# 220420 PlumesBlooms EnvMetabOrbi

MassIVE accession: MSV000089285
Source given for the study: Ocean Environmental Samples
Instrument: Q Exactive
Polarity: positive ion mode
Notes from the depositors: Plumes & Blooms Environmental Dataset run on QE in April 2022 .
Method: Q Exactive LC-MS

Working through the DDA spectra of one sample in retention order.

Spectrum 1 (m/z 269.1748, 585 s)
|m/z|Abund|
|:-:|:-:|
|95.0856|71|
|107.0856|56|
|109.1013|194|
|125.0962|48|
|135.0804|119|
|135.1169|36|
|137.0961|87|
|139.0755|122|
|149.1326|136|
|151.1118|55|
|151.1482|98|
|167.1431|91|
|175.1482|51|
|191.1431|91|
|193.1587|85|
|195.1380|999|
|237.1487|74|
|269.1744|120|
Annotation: Ion formula C15H25O4+; adduct and structure open.
Fragment ions: 95.0856 = C7H11+; 107.0856 = C8H11+; 109.1013 = C8H13+; 125.0962 = C8H13O+; 135.0804 = C9H11O+; 137.0961 = C9H13O+; 139.0755 = C8H11O2+; 149.1326 = C11H17+; 151.1118 = C10H15O+; 151.1482 = C11H19+; 167.1431 = C11H19O+; 175.1482 = C13H19+; 191.1431 = C13H19O+; 193.1587 = C13H21O+; 195.1380 = C12H19O2+; 237.1487 = C14H21O3+; 269.1744 = precursor

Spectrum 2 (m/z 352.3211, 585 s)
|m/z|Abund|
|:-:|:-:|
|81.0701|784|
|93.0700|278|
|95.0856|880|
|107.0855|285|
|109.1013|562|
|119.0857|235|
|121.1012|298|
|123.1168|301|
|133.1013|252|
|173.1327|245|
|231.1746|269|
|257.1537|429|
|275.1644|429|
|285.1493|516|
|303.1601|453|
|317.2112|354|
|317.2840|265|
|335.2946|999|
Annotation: Ion formula C22H42NO2+; adduct and structure open.
Fragment ions: 81.0701 = C6H9+; 93.0700 = C7H9+; 95.0856 = C7H11+; 107.0855 = C8H11+; 109.1013 = C8H13+; 119.0857 = C9H11+; 121.1012 = C9H13+; 123.1168 = C9H15+; 133.1013 = C10H13+; 173.1327 = C13H17+; 317.2840 = C22H37O+; 335.2946 = C22H39O2+

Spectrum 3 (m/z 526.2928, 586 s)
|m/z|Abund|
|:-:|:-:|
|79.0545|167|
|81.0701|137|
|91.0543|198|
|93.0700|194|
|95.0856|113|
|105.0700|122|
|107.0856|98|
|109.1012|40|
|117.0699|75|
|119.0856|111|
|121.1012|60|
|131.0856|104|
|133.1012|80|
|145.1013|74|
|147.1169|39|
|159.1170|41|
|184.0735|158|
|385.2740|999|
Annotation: Ion formula C27H45NO7P+; adduct and structure open. Likely class: Glycerophospholipids.
Fragment ions: 79.0545 = C6H7+; 81.0701 = C6H9+; 91.0543 = C7H7+; 93.0700 = C7H9+; 95.0856 = C7H11+; 105.0700 = C8H9+; 107.0856 = C8H11+; 117.0699 = C9H9+; 119.0856 = C9H11+; 121.1012 = C9H13+; 131.0856 = C10H11+; 133.1012 = C10H13+; 145.1013 = C11H13+; 159.1170 = C12H15+; 184.0735 = C5H15NO4P+; 385.2740 = C25H37O3+

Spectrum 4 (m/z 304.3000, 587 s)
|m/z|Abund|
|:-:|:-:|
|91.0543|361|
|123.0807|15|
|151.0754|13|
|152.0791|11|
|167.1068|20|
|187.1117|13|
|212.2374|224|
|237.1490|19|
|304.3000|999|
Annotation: Benzododecinium, CCCCCCCCCCCC[N+](C)(C)Cc1ccccc1 or a close isomer (C21H38N, [M]+). Likely class: Benzene and substituted derivatives.
Chance of each structure for C21H38N [M]+: Benzododecinium, CCCCCCCCCCCC[N+](C)(C)Cc1ccccc1: 0.93; something else: 0.07
Fragment ions: 91.0543 = C7H7+; 212.2374 = C14H30N+; 304.3000 = precursor

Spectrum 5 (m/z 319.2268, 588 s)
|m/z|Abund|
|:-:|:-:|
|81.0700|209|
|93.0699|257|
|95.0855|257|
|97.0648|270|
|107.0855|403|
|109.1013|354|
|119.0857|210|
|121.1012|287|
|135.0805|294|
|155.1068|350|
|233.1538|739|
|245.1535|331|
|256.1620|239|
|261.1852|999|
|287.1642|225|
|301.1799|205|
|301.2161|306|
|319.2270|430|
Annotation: Ion formula C20H31O3+; adduct and structure open.
Fragment ions: 81.0700 = C6H9+; 93.0699 = C7H9+; 95.0855 = C7H11+; 97.0648 = C6H9O+; 107.0855 = C8H11+; 109.1013 = C8H13+; 119.0857 = C9H11+; 121.1012 = C9H13+; 135.0805 = C9H11O+; 155.1068 = C9H15O2+; 233.1538 = C15H21O2+; 245.1535 = C16H21O2+; 261.1852 = C17H25O2+; 301.2161 = C20H29O2+; 319.2270 = precursor

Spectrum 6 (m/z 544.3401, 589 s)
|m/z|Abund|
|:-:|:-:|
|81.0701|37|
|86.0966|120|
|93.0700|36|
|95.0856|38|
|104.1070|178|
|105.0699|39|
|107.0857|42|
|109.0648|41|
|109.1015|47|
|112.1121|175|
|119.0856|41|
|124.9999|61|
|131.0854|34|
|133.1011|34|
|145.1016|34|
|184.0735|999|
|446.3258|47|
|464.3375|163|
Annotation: Fragments are those of a lysophosphatidylcholine. Mass fits LPC 20:4, C28H50NO7P, as [M+H]+.
Fragment ions: 86.0966 = C5H12N+; 104.1070 = C5H14NO+; 107.0857 = C8H11+; 109.0648 = C7H9O+; 109.1015 = C8H13+; 112.1121 = C7H14N+; 119.0856 = C9H11+; 124.9999 = C2H6O4P+; 184.0735 = C5H15NO4P+; 446.3258 = C27H44NO4+

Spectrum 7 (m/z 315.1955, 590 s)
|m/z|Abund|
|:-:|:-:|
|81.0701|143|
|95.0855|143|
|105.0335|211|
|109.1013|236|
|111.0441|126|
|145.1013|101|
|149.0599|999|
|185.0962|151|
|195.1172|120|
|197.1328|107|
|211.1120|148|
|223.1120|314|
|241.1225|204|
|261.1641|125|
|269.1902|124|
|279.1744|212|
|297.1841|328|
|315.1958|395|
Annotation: Ion formula C20H27O3+; adduct and structure open.
Fragment ions: 81.0701 = C6H9+; 95.0855 = C7H11+; 105.0335 = C7H5O+; 109.1013 = C8H13+; 111.0441 = C6H7O2+; 145.1013 = C11H13+; 149.0599 = C9H9O2+; 185.0962 = C13H13O+; 195.1172 = C15H15+; 197.1328 = C15H17+; 211.1120 = C15H15O+; 241.1225 = C16H17O2+; 261.1641 = C20H21+; 269.1902 = C19H25O+; 279.1744 = C20H23O+; 315.1958 = precursor

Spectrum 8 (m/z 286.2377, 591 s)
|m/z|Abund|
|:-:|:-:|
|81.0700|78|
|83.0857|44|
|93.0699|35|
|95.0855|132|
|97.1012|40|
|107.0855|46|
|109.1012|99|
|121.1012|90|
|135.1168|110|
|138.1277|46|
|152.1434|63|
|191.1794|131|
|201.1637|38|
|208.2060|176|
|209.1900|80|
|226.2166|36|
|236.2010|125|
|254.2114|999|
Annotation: Ion formula C16H32NO3+; adduct and structure open.
Fragment ions: 81.0700 = C6H9+; 83.0857 = C6H11+; 95.0855 = C7H11+; 97.1012 = C7H13+; 107.0855 = C8H11+; 109.1012 = C8H13+; 121.1012 = C9H13+; 135.1168 = C10H15+; 138.1277 = C9H16N+; 152.1434 = C10H18N+; 191.1794 = C14H23+; 208.2060 = C14H26N+; 209.1900 = C14H25O+; 236.2010 = C15H26NO+; 254.2114 = C15H28NO2+

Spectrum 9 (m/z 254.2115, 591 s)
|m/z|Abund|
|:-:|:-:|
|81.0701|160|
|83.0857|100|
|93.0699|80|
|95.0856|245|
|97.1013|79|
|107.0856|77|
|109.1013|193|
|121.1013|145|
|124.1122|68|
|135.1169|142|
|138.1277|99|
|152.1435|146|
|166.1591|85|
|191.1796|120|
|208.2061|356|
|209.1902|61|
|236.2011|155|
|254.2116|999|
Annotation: Ion formula C15H28NO2+; adduct and structure open. Co-elutes with 8, which gives this ion as a fragment: possibly formed in the source.
Fragment ions: 81.0701 = C6H9+; 83.0857 = C6H11+; 93.0699 = C7H9+; 95.0856 = C7H11+; 97.1013 = C7H13+; 107.0856 = C8H11+; 109.1013 = C8H13+; 121.1013 = C9H13+; 124.1122 = C8H14N+; 135.1169 = C10H15+; 138.1277 = C9H16N+; 152.1435 = C10H18N+; 166.1591 = C11H20N+; 191.1796 = C14H23+; 208.2061 = C14H26N+; 209.1902 = C14H25O+; 236.2011 = C15H26NO+; 254.2116 = precursor

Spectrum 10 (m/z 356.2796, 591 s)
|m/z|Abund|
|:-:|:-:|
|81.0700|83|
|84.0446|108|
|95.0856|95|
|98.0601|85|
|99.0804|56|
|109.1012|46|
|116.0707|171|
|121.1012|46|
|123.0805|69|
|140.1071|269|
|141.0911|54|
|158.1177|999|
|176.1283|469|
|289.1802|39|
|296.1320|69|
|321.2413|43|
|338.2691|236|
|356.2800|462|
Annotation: Ion formula C20H38NO4+; adduct and structure open.
Fragment ions: 81.0700 = C6H9+; 84.0446 = C4H6NO+; 95.0856 = C7H11+; 98.0601 = C5H8NO+; 99.0804 = C6H11O+; 109.1012 = C8H13+; 116.0707 = C5H10NO2+; 121.1012 = C9H13+; 123.0805 = C8H11O+; 140.1071 = C8H14NO+; 141.0911 = C8H13O2+; 158.1177 = C8H16NO2+; 176.1283 = C8H18NO3+; 338.2691 = C20H36NO3+; 356.2800 = precursor

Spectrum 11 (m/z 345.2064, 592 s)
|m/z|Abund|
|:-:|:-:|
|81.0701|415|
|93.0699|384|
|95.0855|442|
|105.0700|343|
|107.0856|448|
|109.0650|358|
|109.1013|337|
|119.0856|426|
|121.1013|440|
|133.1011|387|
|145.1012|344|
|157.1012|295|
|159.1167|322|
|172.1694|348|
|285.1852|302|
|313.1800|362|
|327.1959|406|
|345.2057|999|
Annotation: Ion formula C21H29O4+; adduct and structure open.
Fragment ions: 81.0701 = C6H9+; 93.0699 = C7H9+; 95.0855 = C7H11+; 105.0700 = C8H9+; 107.0856 = C8H11+; 109.0650 = C7H9O+; 109.1013 = C8H13+; 119.0856 = C9H11+; 121.1013 = C9H13+; 133.1011 = C10H13+; 145.1012 = C11H13+; 157.1012 = C12H13+; 159.1167 = C12H15+; 285.1852 = C19H25O2+; 313.1800 = C20H25O3+; 327.1959 = C21H27O3+; 345.2057 = precursor

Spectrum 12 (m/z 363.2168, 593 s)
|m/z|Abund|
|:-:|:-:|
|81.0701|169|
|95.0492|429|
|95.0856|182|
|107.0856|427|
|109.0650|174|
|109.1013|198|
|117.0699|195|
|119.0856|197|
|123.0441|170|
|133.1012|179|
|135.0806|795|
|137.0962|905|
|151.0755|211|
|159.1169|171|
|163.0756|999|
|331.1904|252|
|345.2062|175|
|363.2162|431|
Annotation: Likely formula C21H30O5 ([M+H]+, ion C21H31O5+).
Fragment ions: 81.0701 = C6H9+; 95.0492 = C6H7O+; 95.0856 = C7H11+; 107.0856 = C8H11+; 109.0650 = C7H9O+; 109.1013 = C8H13+; 117.0699 = C9H9+; 119.0856 = C9H11+; 123.0441 = C7H7O2+; 133.1012 = C10H13+; 135.0806 = C9H11O+; 137.0962 = C9H13O+; 151.0755 = C9H11O2+; 159.1169 = C12H15+; 163.0756 = C10H11O2+; 331.1904 = C20H27O4+; 345.2062 = C21H29O4+; 363.2162 = precursor

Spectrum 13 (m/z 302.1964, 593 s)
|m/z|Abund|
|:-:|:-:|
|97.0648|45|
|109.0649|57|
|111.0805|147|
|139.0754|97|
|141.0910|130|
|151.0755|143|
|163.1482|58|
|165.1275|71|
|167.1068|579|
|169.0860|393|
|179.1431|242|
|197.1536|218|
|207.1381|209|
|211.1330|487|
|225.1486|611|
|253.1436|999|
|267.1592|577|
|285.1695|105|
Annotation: Ion formula C15H28NO5+; adduct and structure open.
Fragment ions: 97.0648 = C6H9O+; 109.0649 = C7H9O+; 111.0805 = C7H11O+; 139.0754 = C8H11O2+; 141.0910 = C8H13O2+; 151.0755 = C9H11O2+; 163.1482 = C12H19+; 165.1275 = C11H17O+; 167.1068 = C10H15O2+; 169.0860 = C9H13O3+; 179.1431 = C12H19O+; 197.1536 = C12H21O2+; 207.1381 = C13H19O2+; 211.1330 = C12H19O3+; 225.1486 = C13H21O3+; 253.1436 = C14H21O4+; 267.1592 = C15H23O4+; 285.1695 = C15H25O5+

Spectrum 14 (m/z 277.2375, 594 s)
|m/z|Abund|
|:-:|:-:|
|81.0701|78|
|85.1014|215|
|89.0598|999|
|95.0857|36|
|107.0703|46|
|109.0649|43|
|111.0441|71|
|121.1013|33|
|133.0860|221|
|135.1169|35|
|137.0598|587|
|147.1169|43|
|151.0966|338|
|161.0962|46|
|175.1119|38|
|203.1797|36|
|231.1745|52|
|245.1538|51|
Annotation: Likely formula C15H32O4 ([M+H]+, ion C15H33O4+).
Chance of each structure for C15H32O4 [M+H]+: 2-[2-(2-nonoxyethoxy)ethoxy]ethanol, CCCCCCCCCOCCOCCOCCO: 0.44; something else: 0.56
Fragment ions: 81.0701 = C6H9+; 85.1014 = C6H13+; 107.0703 = C4H11O3+; 109.0649 = C7H9O+; 147.1169 = C11H15+; 151.0966 = C6H15O4+

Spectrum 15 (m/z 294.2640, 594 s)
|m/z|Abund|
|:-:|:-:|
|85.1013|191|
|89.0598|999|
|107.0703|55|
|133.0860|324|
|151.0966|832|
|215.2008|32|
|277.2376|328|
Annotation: Likely formula C15H32O4 ([M+NH4]+, ion C15H36NO4+). Likely class: Organooxygen compounds.
Chance of each structure for C15H32O4 [M+NH4]+: 2-[2-(2-nonoxyethoxy)ethoxy]ethanol, CCCCCCCCCOCCOCCOCCO: 0.45; 2-[2-[2-(7-methyloctoxy)ethoxy]ethoxy]ethanol, CC(C)CCCCCCOCCOCCOCCO: 0.04; something else: 0.51
Fragment ions: 85.1013 = C6H13+; 107.0703 = C4H11O3+; 151.0966 = C6H15O4+; 277.2376 = C15H33O4+

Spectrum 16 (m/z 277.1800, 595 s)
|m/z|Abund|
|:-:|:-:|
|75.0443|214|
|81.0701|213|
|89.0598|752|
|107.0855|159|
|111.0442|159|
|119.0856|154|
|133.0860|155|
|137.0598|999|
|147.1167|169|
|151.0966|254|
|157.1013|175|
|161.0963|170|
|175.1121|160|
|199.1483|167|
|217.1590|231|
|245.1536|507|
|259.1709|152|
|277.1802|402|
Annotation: Ion formula C17H25O3+; adduct and structure open.
Fragment ions: 75.0443 = C3H7O2+; 81.0701 = C6H9+; 107.0855 = C8H11+; 111.0442 = C6H7O2+; 119.0856 = C9H11+; 137.0598 = C8H9O2+; 147.1167 = C11H15+; 157.1013 = C12H13+; 161.0963 = C11H13O+; 175.1121 = C12H15O+; 199.1483 = C15H19+; 217.1590 = C15H21O+; 245.1536 = C16H21O2+; 277.1802 = precursor

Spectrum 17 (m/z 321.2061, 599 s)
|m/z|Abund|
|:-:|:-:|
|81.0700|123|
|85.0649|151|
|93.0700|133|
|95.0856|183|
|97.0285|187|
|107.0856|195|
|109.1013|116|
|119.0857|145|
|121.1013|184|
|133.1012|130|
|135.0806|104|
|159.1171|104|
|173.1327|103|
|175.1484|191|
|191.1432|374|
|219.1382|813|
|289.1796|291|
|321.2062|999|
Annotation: Ion formula C19H29O4+; adduct and structure open.
Fragment ions: 81.0700 = C6H9+; 85.0649 = C5H9O+; 93.0700 = C7H9+; 95.0856 = C7H11+; 97.0285 = C5H5O2+; 107.0856 = C8H11+; 109.1013 = C8H13+; 119.0857 = C9H11+; 121.1013 = C9H13+; 133.1012 = C10H13+; 135.0806 = C9H11O+; 159.1171 = C12H15+; 173.1327 = C13H17+; 175.1484 = C13H19+; 191.1432 = C13H19O+; 219.1382 = C14H19O2+; 289.1796 = C18H25O3+; 321.2062 = precursor

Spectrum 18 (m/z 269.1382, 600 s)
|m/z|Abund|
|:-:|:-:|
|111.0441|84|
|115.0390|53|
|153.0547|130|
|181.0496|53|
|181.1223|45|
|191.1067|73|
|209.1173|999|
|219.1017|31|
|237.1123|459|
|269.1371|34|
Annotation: Ion formula C14H21O5+; adduct and structure open.
Fragment ions: 111.0441 = C6H7O2+; 115.0390 = C5H7O3+; 153.0547 = C8H9O3+; 181.0496 = C9H9O4+; 181.1223 = C11H17O2+; 191.1067 = C12H15O2+; 209.1173 = C12H17O3+; 237.1123 = C13H17O4+; 269.1371 = precursor

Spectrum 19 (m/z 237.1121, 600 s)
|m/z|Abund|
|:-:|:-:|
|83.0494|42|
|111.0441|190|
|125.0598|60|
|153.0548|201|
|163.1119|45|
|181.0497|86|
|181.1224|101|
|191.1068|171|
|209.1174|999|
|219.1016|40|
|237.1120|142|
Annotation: Ion formula C13H17O4+; adduct and structure open.
Fragment ions: 83.0494 = C5H7O+; 111.0441 = C6H7O2+; 125.0598 = C7H9O2+; 153.0548 = C8H9O3+; 163.1119 = C11H15O+; 181.0497 = C9H9O4+; 181.1224 = C11H17O2+; 191.1068 = C12H15O2+; 209.1174 = C12H17O3+; 237.1120 = precursor

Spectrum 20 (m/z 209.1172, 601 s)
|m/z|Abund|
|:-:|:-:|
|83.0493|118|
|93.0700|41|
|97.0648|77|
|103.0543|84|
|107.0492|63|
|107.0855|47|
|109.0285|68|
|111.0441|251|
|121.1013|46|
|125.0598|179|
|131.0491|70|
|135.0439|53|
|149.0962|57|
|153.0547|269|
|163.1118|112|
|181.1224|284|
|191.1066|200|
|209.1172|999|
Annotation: Ion formula C12H17O3+; adduct and structure open. May be an in-source fragment of 18.
Fragment ions: 83.0493 = C5H7O+; 93.0700 = C7H9+; 97.0648 = C6H9O+; 103.0543 = C8H7+; 107.0492 = C7H7O+; 107.0855 = C8H11+; 109.0285 = C6H5O2+; 111.0441 = C6H7O2+; 121.1013 = C9H13+; 125.0598 = C7H9O2+; 131.0491 = C9H7O+; 135.0439 = C8H7O2+; 149.0962 = C10H13O+; 153.0547 = C8H9O3+; 163.1118 = C11H15O+; 181.1224 = C11H17O2+; 191.1066 = C12H15O2+; 209.1172 = precursor

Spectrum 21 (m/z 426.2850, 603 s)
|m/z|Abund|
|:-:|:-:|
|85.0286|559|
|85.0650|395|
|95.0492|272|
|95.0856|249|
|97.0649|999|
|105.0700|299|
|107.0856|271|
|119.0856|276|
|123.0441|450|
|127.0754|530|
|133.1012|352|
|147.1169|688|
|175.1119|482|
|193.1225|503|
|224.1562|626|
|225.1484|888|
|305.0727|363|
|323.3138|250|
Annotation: Likely formula C23H36O6 ([M+NH4]+, ion C23H40NO6+).
Fragment ions: 85.0286 = C4H5O2+; 85.0650 = C5H9O+; 95.0492 = C6H7O+; 95.0856 = C7H11+; 97.0649 = C6H9O+; 105.0700 = C8H9+; 107.0856 = C8H11+; 119.0856 = C9H11+; 123.0441 = C7H7O2+; 127.0754 = C7H11O2+; 133.1012 = C10H13+; 147.1169 = C11H15+; 175.1119 = C12H15O+; 193.1225 = C12H17O2+; 224.1562 = C17H20+•; 225.1484 = C13H21O3+

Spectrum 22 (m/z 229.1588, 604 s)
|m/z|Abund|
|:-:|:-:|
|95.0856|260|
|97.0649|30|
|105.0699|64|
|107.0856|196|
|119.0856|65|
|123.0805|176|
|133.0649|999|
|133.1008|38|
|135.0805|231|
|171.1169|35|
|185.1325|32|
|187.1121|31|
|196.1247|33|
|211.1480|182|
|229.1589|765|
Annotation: Ion formula C16H21O+; adduct and structure open.
Fragment ions: 95.0856 = C7H11+; 105.0699 = C8H9+; 107.0856 = C8H11+; 119.0856 = C9H11+; 123.0805 = C8H11O+; 133.0649 = C9H9O+; 135.0805 = C9H11O+; 211.1480 = C16H19+; 229.1589 = precursor

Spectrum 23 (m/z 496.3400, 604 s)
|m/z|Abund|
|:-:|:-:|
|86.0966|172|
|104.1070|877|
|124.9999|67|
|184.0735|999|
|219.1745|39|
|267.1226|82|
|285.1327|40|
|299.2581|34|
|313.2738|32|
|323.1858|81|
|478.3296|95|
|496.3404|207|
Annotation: Fragments are those of a lysophosphatidylcholine. Mass fits LPC 16:0, C24H50NO7P, as [M+H]+. Branching and the place of the chain on the backbone are not determined.
Fragment ions: 86.0966 = C5H12N+; 104.1070 = C5H14NO+; 124.9999 = C2H6O4P+; 184.0735 = C5H15NO4P+; 478.3296 = C24H49NO6P+; 496.3404 = precursor

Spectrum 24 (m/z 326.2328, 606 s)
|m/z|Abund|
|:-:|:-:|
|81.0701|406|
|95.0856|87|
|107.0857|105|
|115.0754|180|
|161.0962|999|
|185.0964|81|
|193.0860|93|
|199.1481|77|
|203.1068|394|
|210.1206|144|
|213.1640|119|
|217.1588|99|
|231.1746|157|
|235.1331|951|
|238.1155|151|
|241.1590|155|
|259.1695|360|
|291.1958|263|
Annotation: Likely formula C18H28O4 ([M+NH4]+, ion C18H32NO4+).
Fragment ions: 81.0701 = C6H9+; 95.0856 = C7H11+; 107.0857 = C8H11+; 115.0754 = C6H11O2+; 161.0962 = C11H13O+; 199.1481 = C15H19+; 213.1640 = C16H21+; 217.1588 = C15H21O+; 231.1746 = C16H23O+; 241.1590 = C17H21O+; 259.1695 = C17H23O2+; 291.1958 = C18H27O3+

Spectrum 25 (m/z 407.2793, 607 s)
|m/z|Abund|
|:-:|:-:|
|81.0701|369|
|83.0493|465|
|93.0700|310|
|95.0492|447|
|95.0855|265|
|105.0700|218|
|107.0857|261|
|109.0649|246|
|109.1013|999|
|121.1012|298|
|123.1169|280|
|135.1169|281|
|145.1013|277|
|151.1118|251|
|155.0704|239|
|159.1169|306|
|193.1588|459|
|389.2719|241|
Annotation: Ion formula C24H39O5+; adduct and structure open.
Fragment ions: 81.0701 = C6H9+; 83.0493 = C5H7O+; 93.0700 = C7H9+; 95.0492 = C6H7O+; 95.0855 = C7H11+; 105.0700 = C8H9+; 107.0857 = C8H11+; 109.0649 = C7H9O+; 109.1013 = C8H13+; 121.1012 = C9H13+; 123.1169 = C9H15+; 135.1169 = C10H15+; 145.1013 = C11H13+; 151.1118 = C10H15O+; 155.0704 = C8H11O3+; 159.1169 = C12H15+; 193.1588 = C13H21O+

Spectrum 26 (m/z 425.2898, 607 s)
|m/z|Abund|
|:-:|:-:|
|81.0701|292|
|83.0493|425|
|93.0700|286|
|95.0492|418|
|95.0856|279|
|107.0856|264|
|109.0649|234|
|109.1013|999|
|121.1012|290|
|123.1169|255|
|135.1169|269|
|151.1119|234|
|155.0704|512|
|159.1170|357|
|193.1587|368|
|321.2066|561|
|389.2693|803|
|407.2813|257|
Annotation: Ion formula C24H41O6+; adduct and structure open.
Fragment ions: 81.0701 = C6H9+; 83.0493 = C5H7O+; 93.0700 = C7H9+; 95.0492 = C6H7O+; 95.0856 = C7H11+; 107.0856 = C8H11+; 109.0649 = C7H9O+; 109.1013 = C8H13+; 121.1012 = C9H13+; 123.1169 = C9H15+; 135.1169 = C10H15+; 151.1119 = C10H15O+; 155.0704 = C8H11O3+; 159.1170 = C12H15+; 193.1587 = C13H21O+; 321.2066 = C19H29O4+; 389.2693 = C24H37O4+

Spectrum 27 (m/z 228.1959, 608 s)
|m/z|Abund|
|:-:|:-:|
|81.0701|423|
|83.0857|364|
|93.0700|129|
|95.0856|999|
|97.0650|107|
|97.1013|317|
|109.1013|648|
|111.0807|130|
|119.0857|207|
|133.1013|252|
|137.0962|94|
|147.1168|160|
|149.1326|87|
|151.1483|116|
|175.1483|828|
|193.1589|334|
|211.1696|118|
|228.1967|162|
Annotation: Ion formula C13H26NO2+; adduct and structure open. Likely class: Fatty Acyls.
Fragment ions: 81.0701 = C6H9+; 83.0857 = C6H11+; 93.0700 = C7H9+; 95.0856 = C7H11+; 97.0650 = C6H9O+; 97.1013 = C7H13+; 109.1013 = C8H13+; 111.0807 = C7H11O+; 119.0857 = C9H11+; 133.1013 = C10H13+; 147.1168 = C11H15+; 149.1326 = C11H17+; 151.1483 = C11H19+; 175.1483 = C13H19+; 193.1589 = C13H21O+; 211.1696 = C13H23O2+; 228.1967 = precursor

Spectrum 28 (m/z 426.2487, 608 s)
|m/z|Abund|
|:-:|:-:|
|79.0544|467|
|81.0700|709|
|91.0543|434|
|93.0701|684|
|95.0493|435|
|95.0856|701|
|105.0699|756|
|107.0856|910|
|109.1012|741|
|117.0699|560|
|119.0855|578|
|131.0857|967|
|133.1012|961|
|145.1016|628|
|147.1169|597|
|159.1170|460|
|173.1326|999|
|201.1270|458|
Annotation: Likely formula C22H32O7 ([M+NH4]+, ion C22H36NO7+).
Fragment ions: 79.0544 = C6H7+; 81.0700 = C6H9+; 91.0543 = C7H7+; 93.0701 = C7H9+; 95.0493 = C6H7O+; 95.0856 = C7H11+; 105.0699 = C8H9+; 107.0856 = C8H11+; 109.1012 = C8H13+; 117.0699 = C9H9+; 119.0855 = C9H11+; 131.0857 = C10H11+; 133.1012 = C10H13+; 145.1016 = C11H13+; 147.1169 = C11H15+; 159.1170 = C12H15+; 173.1326 = C13H17+; 201.1270 = C14H17O+

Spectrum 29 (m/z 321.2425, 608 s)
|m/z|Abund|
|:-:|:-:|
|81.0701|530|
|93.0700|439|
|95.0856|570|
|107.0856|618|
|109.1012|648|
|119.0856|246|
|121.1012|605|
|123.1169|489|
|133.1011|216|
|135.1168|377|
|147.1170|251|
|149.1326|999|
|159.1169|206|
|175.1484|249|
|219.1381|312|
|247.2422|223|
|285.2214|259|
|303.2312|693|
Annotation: Likely formula C20H32O3 ([M+H]+, ion C20H33O3+). Likely class: Prenol lipids.
Fragment ions: 81.0701 = C6H9+; 93.0700 = C7H9+; 95.0856 = C7H11+; 107.0856 = C8H11+; 109.1012 = C8H13+; 119.0856 = C9H11+; 121.1012 = C9H13+; 123.1169 = C9H15+; 133.1011 = C10H13+; 135.1168 = C10H15+; 147.1170 = C11H15+; 149.1326 = C11H17+; 159.1169 = C12H15+; 175.1484 = C13H19+; 219.1381 = C14H19O2+; 247.2422 = C18H31+; 285.2214 = C20H29O+; 303.2312 = C20H31O2+
